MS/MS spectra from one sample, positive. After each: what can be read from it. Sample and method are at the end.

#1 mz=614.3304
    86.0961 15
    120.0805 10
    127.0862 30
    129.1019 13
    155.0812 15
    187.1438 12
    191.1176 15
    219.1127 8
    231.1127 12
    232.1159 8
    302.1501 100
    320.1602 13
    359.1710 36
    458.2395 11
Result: Assigned ions: 359.1710 C18H23N4O4+, 302.1501 C16H20N3O3+. Ion C30H44N7O7+, likely [M+H]+ of C30H43N7O7; structure open. Likely class: Polypeptides. Elutes at 291 s.

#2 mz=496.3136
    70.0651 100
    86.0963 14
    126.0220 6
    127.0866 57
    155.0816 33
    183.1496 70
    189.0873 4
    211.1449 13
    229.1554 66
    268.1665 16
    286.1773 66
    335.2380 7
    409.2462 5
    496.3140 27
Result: Main product ions: 183.1496 C10H19N2O+, 70.0651 C4H8N+. Ion C24H42N5O6+, likely [M+H]+ of C24H41N5O6; structure open. Likely class: Polypeptides. Elutes at 291 s.

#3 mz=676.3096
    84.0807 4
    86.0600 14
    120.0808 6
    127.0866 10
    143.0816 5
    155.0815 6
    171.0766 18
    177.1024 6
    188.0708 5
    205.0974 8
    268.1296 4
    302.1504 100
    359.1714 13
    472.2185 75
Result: Fragments: 472.2185 C23H30N5O6+, 302.1504 C16H20N3O3+, 171.0766 C7H11N2O3+. Ion C34H42N7O8+, likely [M+H]+ of C34H41N7O8; structure open. Likely class: Carboxylic acids and derivatives. Elutes at 292 s.

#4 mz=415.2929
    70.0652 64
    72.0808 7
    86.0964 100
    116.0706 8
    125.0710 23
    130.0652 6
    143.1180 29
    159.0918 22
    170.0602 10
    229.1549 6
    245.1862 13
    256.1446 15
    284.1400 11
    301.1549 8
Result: Main product ions: 143.1180 C7H15N2O+, 125.0710 C6H9N2O+, 86.0964 C5H12N+, 70.0652 C4H8N+. Ion C20H39N4O5+, likely [M+H]+ of C20H38N4O5; structure open. Elutes at 293 s.

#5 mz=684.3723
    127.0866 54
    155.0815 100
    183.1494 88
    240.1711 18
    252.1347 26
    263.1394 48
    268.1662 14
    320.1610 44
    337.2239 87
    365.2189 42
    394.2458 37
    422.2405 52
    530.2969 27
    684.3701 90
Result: Main product ions: 183.1494 C10H19N2O+, 155.0815 C7H11N2O2+. Ion C34H50N7O8+, likely [M+H]+ of C34H49N7O8; structure open. Likely class: Polypeptides. Elutes at 295 s.
Structure candidates for C34H49N7O8 [M+H]+, most likely first: CC(C)CC(NC(=O)C1CCCN1C(=O)CNC(=O)C1CCCN1)C(=O)NCC(=O)N1CCCC1C(=O)NC(Cc1ccccc1)C(=O)O (in silico): 0.06; CCC(C)C(NC(=O)C1CCCN1C(=O)CNC(=O)C1CCCN1)C(=O)NCC(=O)N1CCCC1C(=O)NC(Cc1ccccc1)C(=O)O (in silico): 0.06; other: 0.88

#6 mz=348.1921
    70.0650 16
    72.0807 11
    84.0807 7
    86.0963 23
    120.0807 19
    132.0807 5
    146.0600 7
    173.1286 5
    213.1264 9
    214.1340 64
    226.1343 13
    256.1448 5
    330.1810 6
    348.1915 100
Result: Best ion formula, uncertain: C18H26N3O4+. This ion alone may not settle the call. Elutes at 296 s.

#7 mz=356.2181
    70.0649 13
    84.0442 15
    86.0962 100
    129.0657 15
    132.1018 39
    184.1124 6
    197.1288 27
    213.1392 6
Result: Fragment formulas: 197.1288 C10H17N2O2+, 132.1018 C6H14NO2+, 86.0962 C5H12N+. Ion formula C17H30N3O5+; adduct and structure open. Elutes at 297 s.

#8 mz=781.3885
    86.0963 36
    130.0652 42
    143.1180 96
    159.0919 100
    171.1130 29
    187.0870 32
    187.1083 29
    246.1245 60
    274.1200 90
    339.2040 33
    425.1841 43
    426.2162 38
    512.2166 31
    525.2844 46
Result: Assigned ions: 425.1841 C23H21N8O+, 246.1245 C13H16N3O2+, 159.0919 C10H11N2+, 143.1180 C7H15N2O+, 130.0652 C9H8N+, 86.0963 C5H12N+. Ion C38H53N8O10+, likely [M+H]+ of C38H52N8O10; structure open. Likely class: Polypeptides. Elutes at 299 s.

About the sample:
Species: Burkholderia
Instrument: Orbitrap ID-X
Sample metadata: method: Orbitrap ID-X LC-MS/MS; extract: butanol; medium: 2S4G
Title: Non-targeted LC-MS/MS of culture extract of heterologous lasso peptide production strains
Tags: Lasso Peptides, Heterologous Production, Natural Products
